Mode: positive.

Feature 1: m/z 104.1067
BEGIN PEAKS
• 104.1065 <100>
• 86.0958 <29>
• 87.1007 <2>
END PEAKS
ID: Ion formula C5H14NO+; adduct and structure open. (p = 1.00). It comes off at 0.3 min.
Fragment ions: 86.0958 C5H12N+ loss of H2O; 104.1065 C5H14NO+ (precursor)

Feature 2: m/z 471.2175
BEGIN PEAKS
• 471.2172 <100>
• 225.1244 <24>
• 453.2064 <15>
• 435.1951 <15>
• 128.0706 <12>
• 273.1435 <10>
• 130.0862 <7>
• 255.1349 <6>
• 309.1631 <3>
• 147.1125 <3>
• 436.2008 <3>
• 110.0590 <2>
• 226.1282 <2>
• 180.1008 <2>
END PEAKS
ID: Ion formula C18H35N2O12+; adduct and structure open. (p = 0.99). It comes off at 0.3 min.
Fragment ions: 110.0590 C6H8NO+; 128.0706 C6H10NO2+; 130.0862 C6H12NO2+; 147.1125 C6H15N2O2+; 225.1244 C11H17N2O3+; 255.1349 C12H19N2O4+; 273.1435 C12H21N2O5+; 435.1951 C18H31N2O10+ loss of 2 H2O; 453.2064 C18H33N2O11+ loss of H2O; 471.2172 C18H35N2O12+ (precursor)

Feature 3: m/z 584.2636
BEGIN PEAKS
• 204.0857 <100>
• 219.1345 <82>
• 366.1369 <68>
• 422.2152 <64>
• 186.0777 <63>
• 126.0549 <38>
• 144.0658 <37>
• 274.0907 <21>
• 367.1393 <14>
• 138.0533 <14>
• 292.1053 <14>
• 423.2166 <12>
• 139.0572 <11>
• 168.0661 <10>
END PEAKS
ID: C23H42N3O14+; most likely C23H41N3O14 as [M+H]+. No structure assigned. (p = 0.93). It comes off at 0.8 min.
Fragment ions: 126.0549 C6H8NO2+; 144.0658 C6H10NO3+; 168.0661 C8H10NO3+; 186.0777 C11H10N2O+•; 204.0857 C8H14NO5+; 219.1345 C9H19N2O4+; 274.0907 C11H16NO7+; 292.1053 C14H16N2O5+•; 366.1369 C9H24N3O12+; 422.2152 C17H32N3O9+

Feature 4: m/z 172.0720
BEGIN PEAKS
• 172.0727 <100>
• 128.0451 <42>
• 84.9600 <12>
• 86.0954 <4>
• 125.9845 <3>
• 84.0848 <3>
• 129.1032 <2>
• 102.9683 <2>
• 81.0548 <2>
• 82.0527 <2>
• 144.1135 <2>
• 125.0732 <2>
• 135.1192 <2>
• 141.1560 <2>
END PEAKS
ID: Metronidazole, Cc1ncc([N+](=O)[O-])n1CCO; C6H9N3O3, [M+H]+. No standard was run. (p = 0.92). It comes off at 1.1 min.
Structure candidates for C6H9N3O3 [M+H]+, most likely first: Metronidazole, Cc1ncc([N+](=O)[O-])n1CCO, p=92%; not listed, p=8%
Fragment ions: 128.0451 C4H6N3O2+ loss of C2H4O; 172.0727 C6H10N3O3+ (precursor)

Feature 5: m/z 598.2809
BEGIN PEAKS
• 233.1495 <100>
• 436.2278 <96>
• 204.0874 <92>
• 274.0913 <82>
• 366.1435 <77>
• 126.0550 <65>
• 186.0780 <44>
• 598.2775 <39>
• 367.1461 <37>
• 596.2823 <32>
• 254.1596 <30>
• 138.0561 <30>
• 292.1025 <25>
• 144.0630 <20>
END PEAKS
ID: C24H44N3O14+; most likely C24H43N3O14 as [M+H]+. No structure assigned. Likely class: Organooxygen compounds. (p = 0.92). It comes off at 1.5 min.
Structure candidates for C24H43N3O14 [M+H]+, most likely first: CCC(C)C(NC(=O)C(N)C(C)OC1OC(CO)C(O)C(OC2OC(CO)C(O)C(O)C2O)C1NC(C)=O)C(=O)O (in silico), p=11%; CC(=O)NC1C(OC(C)C(N)C(=O)NC(CC(C)C)C(=O)O)OC(CO)C(O)C1OC1OC(CO)C(O)C(O)C1O (in silico), p=4%; not listed, p=85%
Fragment ions: 126.0550 C6H8NO2+; 138.0561 C7H8NO2+; 186.0780 C11H10N2O+•; 204.0874 C8H14NO5+; 233.1495 C10H21N2O4+; 254.1596 C10H24NO6+; 274.0913 C11H16NO7+; 292.1025 C11H18NO8+; 436.2278 C18H34N3O9+; 598.2775 C24H44N3O14+ (precursor)

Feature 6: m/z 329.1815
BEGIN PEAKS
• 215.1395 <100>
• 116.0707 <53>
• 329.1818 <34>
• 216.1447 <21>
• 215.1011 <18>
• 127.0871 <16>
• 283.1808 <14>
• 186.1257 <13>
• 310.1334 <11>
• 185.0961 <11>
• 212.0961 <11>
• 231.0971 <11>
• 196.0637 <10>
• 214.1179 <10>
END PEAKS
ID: C14H25N4O5+; most likely C14H24N4O5 as [M+H]+. No structure assigned. (p = 0.99). It comes off at 1.7 min.
Structure candidates for C14H24N4O5 [M+H]+, most likely first: Asn-Val-Pro, CC(C)C(NC(=O)C(N)CC(N)=O)C(=O)N1CCCC1C(=O)O, p=8%; CC(C)C(NC(=O)CNC(=O)CN)C(=O)N1CCCC1C(=O)O (in silico), p=5%; not listed, p=87%
Fragment ions: 116.0707 C5H10NO2+; 127.0871 C6H11N2O+; 196.0637 C12H8N2O+•; 214.1179 C9H16N3O3+; 215.1395 C10H19N2O3+; 231.0971 C9H15N2O5+ loss of C5H10N2; 329.1818 C14H25N4O5+ (precursor)

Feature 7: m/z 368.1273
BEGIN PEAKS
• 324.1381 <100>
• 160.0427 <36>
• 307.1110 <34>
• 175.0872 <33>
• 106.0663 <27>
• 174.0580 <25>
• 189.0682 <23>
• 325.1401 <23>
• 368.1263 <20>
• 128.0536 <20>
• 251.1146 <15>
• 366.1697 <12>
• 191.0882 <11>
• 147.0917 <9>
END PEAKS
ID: C16H22N3O5S+; most likely C16H21N3O5S as [M+H]+. No structure assigned. Likely class: Carboxylic acids and derivatives. (p = 0.96). It comes off at 1.7 min.
Structure candidates for C16H21N3O5S [M+H]+, most likely first: CC1(C)SC(C(NC(=O)C(N)c2ccccc2)C(=O)O)NC1C(=O)O, p=51%; not listed, p=49%
Fragment ions: 106.0663 C7H8N+; 128.0536 C6H10NS+; 147.0917 C9H11N2+; 160.0427 C6H10NO2S+; 174.0580 C7H12NO2S+; 175.0872 C10H11N2O+; 189.0682 C7H13N2O2S+; 191.0882 C12H15S+; 251.1146 C13H17NO4+•; 307.1110 C15H19N2O3S+ loss of CH3NO2; 324.1381 C15H22N3O3S+ loss of CO2; 368.1263 C16H22N3O5S+ (precursor)

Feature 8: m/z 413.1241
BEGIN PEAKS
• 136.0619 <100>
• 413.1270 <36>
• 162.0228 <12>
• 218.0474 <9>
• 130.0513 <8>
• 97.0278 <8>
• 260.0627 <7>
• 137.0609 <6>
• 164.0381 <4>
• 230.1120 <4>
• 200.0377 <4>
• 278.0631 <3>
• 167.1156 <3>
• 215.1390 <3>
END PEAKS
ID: C15H21N6O6S+; most likely C15H20N6O6S as [M+H]+. No structure assigned. Likely class: 5'-deoxyribonucleosides. (p = 0.95). It comes off at 1.7 min.
Structure candidates for C15H20N6O6S [M+H]+, most likely first: CC(=O)NC(CSCC1OC(n2cnc3c(N)ncnc32)C(O)C1O)C(=O)O (in silico), p=22%; not listed, p=78%
Fragment ions: 97.0278 C5H5O2+; 136.0619 C5H6N5+; 162.0228 C5H8NO3S+; 164.0381 C5H10NO3S+; 260.0627 C7H10N5O6+; 413.1270 C15H21N6O6S+ (precursor)

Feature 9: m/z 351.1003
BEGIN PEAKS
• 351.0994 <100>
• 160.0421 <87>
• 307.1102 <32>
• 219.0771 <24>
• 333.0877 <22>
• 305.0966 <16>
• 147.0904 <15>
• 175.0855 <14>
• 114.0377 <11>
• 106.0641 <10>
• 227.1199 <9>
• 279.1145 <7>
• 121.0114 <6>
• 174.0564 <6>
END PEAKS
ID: C16H19N2O5S+; most likely C16H18N2O5S as [M+H]+. No structure assigned. (p = 0.95). It comes off at 1.9 min.
Structure candidates for C16H18N2O5S [M+H]+, most likely first: CC1(C)SC2C(NC(=O)C(O)c3ccccc3)C(=O)N2C1C(=O)O, p=10%; not listed, p=90%
Fragment ions: 114.0377 C5H8NS+; 121.0114 C7H5S+; 160.0421 C6H10NO2S+; 174.0564 C10H8NO2+; 219.0771 C11H11N2O3+; 279.1145 C14H19N2O2S+ loss of C2O3; 305.0966 C15H17N2O3S+ loss of CH2O2; 307.1102 C15H19N2O3S+ loss of CO2; 351.0994 C16H19N2O5S+ (precursor)

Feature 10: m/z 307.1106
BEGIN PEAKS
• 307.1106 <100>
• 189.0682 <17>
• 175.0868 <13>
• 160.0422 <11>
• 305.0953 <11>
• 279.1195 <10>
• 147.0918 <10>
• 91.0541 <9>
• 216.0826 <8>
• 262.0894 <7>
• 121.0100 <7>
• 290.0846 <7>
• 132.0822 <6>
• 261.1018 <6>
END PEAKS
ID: C15H19N2O3S+; most likely C15H18N2O3S as [M+H]+. No structure assigned. (p = 0.94). It comes off at 1.9 min.
Fragment ions: 91.0541 C7H7+; 121.0100 C7H5S+; 147.0918 C9H11N2+; 160.0422 C6H10NO2S+; 175.0868 C10H11N2O+; 189.0682 C7H13N2O2S+; 262.0894 C14H16NO2S+ loss of CH3NO; 290.0846 C15H16NO3S+ loss of NH3; 307.1106 C15H19N2O3S+ (precursor)

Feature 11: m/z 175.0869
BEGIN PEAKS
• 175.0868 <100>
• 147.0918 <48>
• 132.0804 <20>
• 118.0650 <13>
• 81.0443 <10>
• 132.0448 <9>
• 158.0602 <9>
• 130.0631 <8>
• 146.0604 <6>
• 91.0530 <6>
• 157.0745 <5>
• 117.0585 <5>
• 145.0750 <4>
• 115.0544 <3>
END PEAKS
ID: Ion formula C10H11N2O+; adduct and structure open. (p = 0.99). It comes off at 2.1 min.
Fragment ions: 81.0443 C4H5N2+ loss of C6H6O; 115.0544 C9H7+ loss of CH4N2O; 118.0650 C8H8N+ loss of C2H3NO; 132.0448 C8H6NO+ loss of C2H5N; 132.0804 C9H10N+ loss of HNCO; 145.0750 C9H9N2+ loss of CH2O; 146.0604 C9H8NO+ loss of CH3N; 147.0918 C9H11N2+ loss of CO; 158.0602 C10H8NO+ loss of NH3; 175.0868 C10H11N2O+ (precursor)

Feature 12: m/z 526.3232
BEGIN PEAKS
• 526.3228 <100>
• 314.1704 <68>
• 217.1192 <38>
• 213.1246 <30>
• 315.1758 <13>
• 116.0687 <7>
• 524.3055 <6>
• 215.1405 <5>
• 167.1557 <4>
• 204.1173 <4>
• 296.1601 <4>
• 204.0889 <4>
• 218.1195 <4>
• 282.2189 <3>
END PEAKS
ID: C25H44N5O7+; most likely C25H43N5O7 as [M+H]+. No structure assigned. (p = 0.95). It comes off at 2.3 min.
Structure candidates for C25H43N5O7 [M+H]+, most likely first: CCC(C)C(NC(=O)C(N)C(C)C)C(=O)N1CCCC1C(=O)N1CCCC1C(=O)NC(C(=O)O)C(C)O (in silico), p=10%; CC(C)CC(NC(=O)C(N)C(C)C)C(=O)N1CCCC1C(=O)N1CCCC1C(=O)NC(C(=O)O)C(C)O (in silico), p=7%; not listed, p=83%
Fragment ions: 204.0889 C9H10N5O+; 213.1246 C10H17N2O3+; 215.1405 C10H19N2O3+; 217.1192 C9H17N2O4+; 282.2189 C15H28N3O2+; 296.1601 C14H22N3O4+; 314.1704 C14H24N3O5+; 526.3228 C25H44N5O7+ (precursor)

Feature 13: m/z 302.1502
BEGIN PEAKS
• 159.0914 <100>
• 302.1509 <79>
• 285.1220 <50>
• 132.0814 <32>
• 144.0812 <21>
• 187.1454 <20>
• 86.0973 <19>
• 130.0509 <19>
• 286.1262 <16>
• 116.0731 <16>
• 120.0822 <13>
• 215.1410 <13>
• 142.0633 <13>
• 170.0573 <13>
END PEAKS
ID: [M+H]+ of C16H19N3O3: trp-pro, NC(Cc1c[nH]c2ccccc12)C(=O)N1CCCC1C(=O)O, or an isomer much like it. (p = 0.92). It comes off at 2.4 min.
Structure candidates for C16H19N3O3 [M+H]+, most likely first: trp-pro, NC(Cc1c[nH]c2ccccc12)C(=O)N1CCCC1C(=O)O, p=92%; not listed, p=8%
Fragment ions: 86.0973 C5H12N+; 130.0509 C5H8NO3+; 132.0814 C9H10N+; 144.0812 C10H10N+; 159.0914 C10H11N2+; 170.0573 C6H8N3O3+; 215.1410 C13H17N3+•; 285.1220 C16H17N2O3+ loss of NH3; 302.1509 C16H20N3O3+ (precursor)

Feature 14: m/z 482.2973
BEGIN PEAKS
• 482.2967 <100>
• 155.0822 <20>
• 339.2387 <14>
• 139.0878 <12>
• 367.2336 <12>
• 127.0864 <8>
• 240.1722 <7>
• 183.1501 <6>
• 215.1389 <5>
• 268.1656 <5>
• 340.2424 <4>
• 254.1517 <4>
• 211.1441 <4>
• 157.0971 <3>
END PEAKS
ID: C23H40N5O6+; most likely C23H39N5O6 as [M+H]+. No structure assigned. (p = 0.96). It comes off at 2.5 min.
Fragment ions: 127.0864 C6H11N2O+; 139.0878 C7H11N2O+; 155.0822 C7H11N2O2+; 157.0971 C7H13N2O2+; 183.1501 C10H19N2O+; 211.1441 C11H19N2O2+; 215.1389 C10H19N2O3+; 268.1656 C13H22N3O3+; 339.2387 C17H31N4O3+; 367.2336 C18H31N4O4+; 482.2967 C23H40N5O6+ (precursor)

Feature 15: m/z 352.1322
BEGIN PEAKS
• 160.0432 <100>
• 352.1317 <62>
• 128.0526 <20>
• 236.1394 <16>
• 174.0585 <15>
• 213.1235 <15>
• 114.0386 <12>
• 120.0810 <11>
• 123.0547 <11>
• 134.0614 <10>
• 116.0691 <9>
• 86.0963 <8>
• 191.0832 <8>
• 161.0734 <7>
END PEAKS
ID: C16H22N3O4S+; most likely C16H21N3O4S as [M+H]+. No structure assigned. (p = 0.91). It comes off at 2.6 min.
Structure candidates for C16H21N3O4S [M+H]+, most likely first: CC1(C)SC(C(C=O)NC(=O)C(N)c2ccccc2)NC1C(=O)O, p=26%; Epicillin, CC1(C)SC2C(NC(=O)C(N)C3=CCC=CC3)C(=O)N2C1C(=O)O, p=24%; not listed, p=50%
Fragment ions: 86.0963 C5H12N+; 120.0810 C8H10N+; 123.0547 C6H7N2O+; 128.0526 C6H10NS+; 160.0432 C6H10NO2S+; 161.0734 C6H13N2OS+; 174.0585 C7H12NO2S+; 213.1235 C10H17N2O3+; 236.1394 C12H18N3O2+; 352.1317 C16H22N3O4S+ (precursor)

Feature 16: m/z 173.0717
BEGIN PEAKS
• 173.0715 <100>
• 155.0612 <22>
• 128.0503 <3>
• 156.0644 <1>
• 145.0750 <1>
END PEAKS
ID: C10H9N2O+; most likely C10H8N2O as [M+H]+. No structure assigned. (p = 1.00). It comes off at 2.7 min.
Fragment ions: 128.0503 C9H6N+ loss of CH3NO; 155.0612 C10H7N2+ loss of H2O; 173.0715 C10H9N2O+ (precursor)

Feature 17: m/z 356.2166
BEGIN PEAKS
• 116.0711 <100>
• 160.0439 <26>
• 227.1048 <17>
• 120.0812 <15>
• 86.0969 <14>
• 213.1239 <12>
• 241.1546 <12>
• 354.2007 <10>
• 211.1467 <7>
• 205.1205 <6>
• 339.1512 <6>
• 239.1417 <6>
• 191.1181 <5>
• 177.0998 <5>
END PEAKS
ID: C17H30N3O5+; most likely C17H29N3O5 as [M+H]+. No structure assigned. (p = 0.96). It comes off at 3.1 min.
Fragment ions: 86.0969 C5H12N+; 116.0711 C5H10NO2+; 120.0812 C8H10N+; 191.1181 C11H15N2O+; 213.1239 C10H17N2O3+; 241.1546 C12H21N2O3+

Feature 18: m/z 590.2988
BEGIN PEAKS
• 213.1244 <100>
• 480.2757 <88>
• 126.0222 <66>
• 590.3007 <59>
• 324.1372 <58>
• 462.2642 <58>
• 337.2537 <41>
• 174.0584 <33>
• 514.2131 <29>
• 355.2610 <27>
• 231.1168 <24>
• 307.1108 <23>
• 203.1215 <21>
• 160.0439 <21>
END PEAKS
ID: C29H44N5O6S+; most likely C29H43N5O6S as [M+H]+. No structure assigned. (p = 0.93). It comes off at 3.8 min.
Structure candidates for C29H43N5O6S [M+H]+, most likely first: CSCCC(NC(=O)C(N)C(C)C)C(=O)NC(Cc1ccccc1)C(=O)N1CCCC1C(=O)N1CCCC1C(=O)O (in silico), p=10%; not listed, p=90%
Fragment ions: 126.0222 C2H8NO3S+; 160.0439 C6H10NO2S+; 174.0584 C7H12NO2S+; 203.1215 C9H19N2OS+; 213.1244 C10H17N2O3+; 355.2610 C19H35N2O4+; 462.2642 C21H40N3O6S+; 480.2757 C26H42NO5S+; 514.2131 C27H34N2O6S+•; 590.3007 C29H44N5O6S+ (precursor)

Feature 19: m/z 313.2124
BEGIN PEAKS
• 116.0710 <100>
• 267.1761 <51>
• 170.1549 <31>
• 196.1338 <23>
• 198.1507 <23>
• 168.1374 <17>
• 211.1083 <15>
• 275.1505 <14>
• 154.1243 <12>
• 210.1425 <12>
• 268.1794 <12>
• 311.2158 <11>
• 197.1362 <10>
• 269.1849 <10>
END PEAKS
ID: C16H29N2O4+; most likely C16H28N2O4 as [M+H]+. No structure assigned. (p = 0.90). It comes off at 4.0 min.
Fragment ions: 116.0710 C5H10NO2+; 168.1374 C10H18NO+; 170.1549 C10H20NO+; 196.1338 C11H18NO2+; 211.1083 C10H15N2O3+; 269.1849 C14H25N2O3+ loss of C2H4O

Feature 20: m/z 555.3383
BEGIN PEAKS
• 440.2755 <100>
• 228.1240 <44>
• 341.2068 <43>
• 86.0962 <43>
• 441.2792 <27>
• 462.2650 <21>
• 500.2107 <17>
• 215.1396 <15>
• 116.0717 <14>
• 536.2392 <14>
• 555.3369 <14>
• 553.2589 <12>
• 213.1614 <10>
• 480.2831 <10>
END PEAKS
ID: C27H47N4O8+; most likely C27H46N4O8 as [M+H]+. No structure assigned. (p = 0.92). It comes off at 4.5 min.
Fragment ions: 86.0962 C5H12N+; 116.0717 C5H10NO2+; 213.1614 C11H21N2O2+; 215.1396 C10H19N2O3+; 228.1240 C11H18NO4+; 341.2068 C17H29N2O5+; 440.2755 C22H38N3O6+; 555.3369 C27H47N4O8+ (precursor)

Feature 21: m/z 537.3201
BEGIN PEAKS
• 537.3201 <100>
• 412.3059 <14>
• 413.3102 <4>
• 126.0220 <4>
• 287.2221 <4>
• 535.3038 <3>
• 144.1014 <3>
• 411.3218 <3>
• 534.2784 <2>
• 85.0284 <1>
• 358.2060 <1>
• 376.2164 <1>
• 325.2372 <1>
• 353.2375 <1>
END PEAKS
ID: C25H49N2O8S+; most likely C25H48N2O8S as [M+H]+. No structure assigned. (p = 0.95). It comes off at 4.7 min.
Structure candidates for C25H48N2O8S [M+H]+, most likely first: C[N+](C)(C)CC(CC(=O)[O-])OC(=O)CCCCCCCCCCCCCCC(=O)NCCS(=O)(=O)O (in silico), p=19%; not listed, p=81%
Fragment ions: 85.0284 C4H5O2+; 126.0220 C2H8NO3S+; 144.1014 C7H14NO2+; 287.2221 C16H31O4+; 325.2372 C19H33O4+; 353.2375 C17H37O5S+; 358.2060 C18H32NO4S+; 376.2164 C18H34NO5S+; 411.3218 C23H43N2O4+; 412.3059 C23H42NO5+; 537.3201 C25H49N2O8S+ (precursor)

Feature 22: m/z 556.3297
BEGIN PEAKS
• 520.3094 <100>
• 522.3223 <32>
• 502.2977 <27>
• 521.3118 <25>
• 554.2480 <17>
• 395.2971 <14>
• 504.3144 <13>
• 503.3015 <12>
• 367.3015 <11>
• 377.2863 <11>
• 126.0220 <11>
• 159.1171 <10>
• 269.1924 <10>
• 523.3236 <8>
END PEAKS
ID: Ion formula C29H50NO7S+; adduct and structure open. (p = 0.99). It comes off at 4.8 min.
Fragment ions: 126.0220 C2H8NO3S+; 159.1171 C12H15+; 269.1924 C16H29OS+; 502.2977 C29H44NO4S+ loss of 3 H2O; 520.3094 C29H46NO5S+ loss of 2 H2O

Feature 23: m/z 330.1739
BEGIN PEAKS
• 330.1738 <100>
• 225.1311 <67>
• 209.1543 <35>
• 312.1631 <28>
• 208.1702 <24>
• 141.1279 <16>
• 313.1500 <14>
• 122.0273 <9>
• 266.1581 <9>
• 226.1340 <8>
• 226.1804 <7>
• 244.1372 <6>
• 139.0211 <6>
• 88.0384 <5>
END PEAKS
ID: C16H28NO4S+; most likely C16H27NO4S as [M+H]+. No structure assigned. (p = 0.91). It comes off at 4.9 min.
Fragment ions: 88.0384 C3H6NO2+; 122.0273 C3H8NO2S+; 139.0211 C7H7OS+; 141.1279 C9H17O+; 208.1702 C13H22NO+; 209.1543 C13H21O2+; 225.1311 C13H21OS+; 226.1804 C13H24NO2+; 244.1372 C12H22NO2S+ loss of C4H6O2; 266.1581 C15H24NOS+ loss of CH2O2 + H2O; 312.1631 C16H26NO3S+ loss of H2O; 330.1738 C16H28NO4S+ (precursor)

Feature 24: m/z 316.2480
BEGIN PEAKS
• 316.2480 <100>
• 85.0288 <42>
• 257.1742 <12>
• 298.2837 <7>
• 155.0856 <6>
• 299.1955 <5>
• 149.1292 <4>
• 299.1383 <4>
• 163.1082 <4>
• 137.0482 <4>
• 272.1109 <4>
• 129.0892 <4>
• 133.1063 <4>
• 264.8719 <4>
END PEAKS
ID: Ion formula C17H34NO4+; adduct and structure open. Likely class: Fatty Acyls. (p = 0.99). It comes off at 5.2 min.
Fragment ions: 85.0288 C4H5O2+; 155.0856 C12H11+; 257.1742 C14H25O4+ loss of C3H9N; 316.2480 C17H34NO4+ (precursor)

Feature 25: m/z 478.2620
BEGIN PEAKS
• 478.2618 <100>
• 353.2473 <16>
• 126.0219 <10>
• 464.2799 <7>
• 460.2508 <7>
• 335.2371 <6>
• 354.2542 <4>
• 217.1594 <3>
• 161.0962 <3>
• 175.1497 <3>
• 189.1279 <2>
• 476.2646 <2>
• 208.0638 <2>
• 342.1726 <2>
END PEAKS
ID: Ion formula C26H40NO5S+; adduct and structure open. (p = 0.98). It comes off at 5.3 min.
Fragment ions: 126.0219 C2H8NO3S+; 161.0962 C11H13O+; 189.1279 C13H17O+; 208.0638 C7H14NO4S+; 217.1594 C15H21O+; 335.2371 C24H31O+; 353.2473 C24H33O2+; 354.2542 C24H34O2+•; 460.2508 C26H38NO4S+ loss of H2O; 478.2618 C26H40NO5S+ (precursor)

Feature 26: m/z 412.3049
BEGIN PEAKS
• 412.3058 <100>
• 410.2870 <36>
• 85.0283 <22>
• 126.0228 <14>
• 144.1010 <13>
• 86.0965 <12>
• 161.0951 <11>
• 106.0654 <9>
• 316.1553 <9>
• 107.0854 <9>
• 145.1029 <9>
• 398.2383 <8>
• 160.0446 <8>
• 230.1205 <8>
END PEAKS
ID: Fragments are those of a acylcarnitine. Mass fits CAR 16:2;O, C23H41NO5, as [M+H]+. It comes off at 5.3 min.
Fragment ions: 85.0283 C4H5O2+; 86.0965 C5H12N+; 106.0654 C7H8N+; 107.0854 C8H11+; 144.1010 C7H14NO2+; 412.3058 C23H42NO5+ (precursor)

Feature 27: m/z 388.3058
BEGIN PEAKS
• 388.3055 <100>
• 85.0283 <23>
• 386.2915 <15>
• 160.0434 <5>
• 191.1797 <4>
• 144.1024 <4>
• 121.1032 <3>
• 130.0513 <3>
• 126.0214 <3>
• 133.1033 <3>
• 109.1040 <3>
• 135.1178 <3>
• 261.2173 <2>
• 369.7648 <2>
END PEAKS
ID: [M+H]+ of CAR 14:0;O, C21H41NO5 (rule-based lipid annotation). It comes off at 5.5 min.
Fragment ions: 85.0283 C4H5O2+; 135.1178 C10H15+; 144.1024 C7H14NO2+; 191.1797 C14H23+; 388.3055 C21H42NO5+ (precursor)

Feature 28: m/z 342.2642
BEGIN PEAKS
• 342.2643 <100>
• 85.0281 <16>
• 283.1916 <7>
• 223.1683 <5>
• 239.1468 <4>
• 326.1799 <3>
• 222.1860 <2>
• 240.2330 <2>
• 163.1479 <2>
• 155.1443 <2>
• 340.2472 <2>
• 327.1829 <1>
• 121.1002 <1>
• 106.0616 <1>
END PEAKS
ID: [M+H]+ of CAR 12:1, C19H35NO4 (rule-based lipid annotation). It comes off at 5.6 min.
Fragment ions: 85.0281 C4H5O2+; 121.1002 C9H13+; 155.1443 C10H19O+; 163.1479 C12H19+; 222.1860 C14H24NO+; 223.1683 C14H23O2+; 240.2330 C15H30NO+; 283.1916 C16H27O4+ loss of C3H9N; 342.2643 C19H36NO4+ (precursor)

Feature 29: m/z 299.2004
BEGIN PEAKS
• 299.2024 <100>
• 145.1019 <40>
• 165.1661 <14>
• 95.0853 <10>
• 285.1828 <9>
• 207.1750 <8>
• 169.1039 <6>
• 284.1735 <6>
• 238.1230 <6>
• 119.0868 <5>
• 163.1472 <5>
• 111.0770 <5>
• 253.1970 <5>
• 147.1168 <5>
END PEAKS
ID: Ion formula C20H27O2+; adduct and structure open. (p = 0.97). It comes off at 5.9 min.
Fragment ions: 95.0853 C7H11+; 119.0868 C9H11+; 145.1019 C11H13+; 147.1168 C11H15+; 163.1472 C12H19+; 207.1750 C14H23O+ loss of C6H4O; 253.1970 C19H25+ loss of CH2O2; 299.2024 C20H27O2+ (precursor)

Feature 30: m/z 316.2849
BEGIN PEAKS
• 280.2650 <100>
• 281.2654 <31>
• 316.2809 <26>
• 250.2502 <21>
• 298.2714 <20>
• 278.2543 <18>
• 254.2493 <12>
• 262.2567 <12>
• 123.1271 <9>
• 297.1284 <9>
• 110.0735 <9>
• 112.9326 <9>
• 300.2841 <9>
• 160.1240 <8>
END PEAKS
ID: Ion formula C18H38NO3+; adduct and structure open. (p = 0.97). It comes off at 5.9 min.
Fragment ions: 254.2493 C16H32NO+ loss of C2H6O2; 280.2650 C18H34NO+ loss of 2 H2O

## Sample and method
Source: Mus musculus
Mass spectrometer: maXis
Preparation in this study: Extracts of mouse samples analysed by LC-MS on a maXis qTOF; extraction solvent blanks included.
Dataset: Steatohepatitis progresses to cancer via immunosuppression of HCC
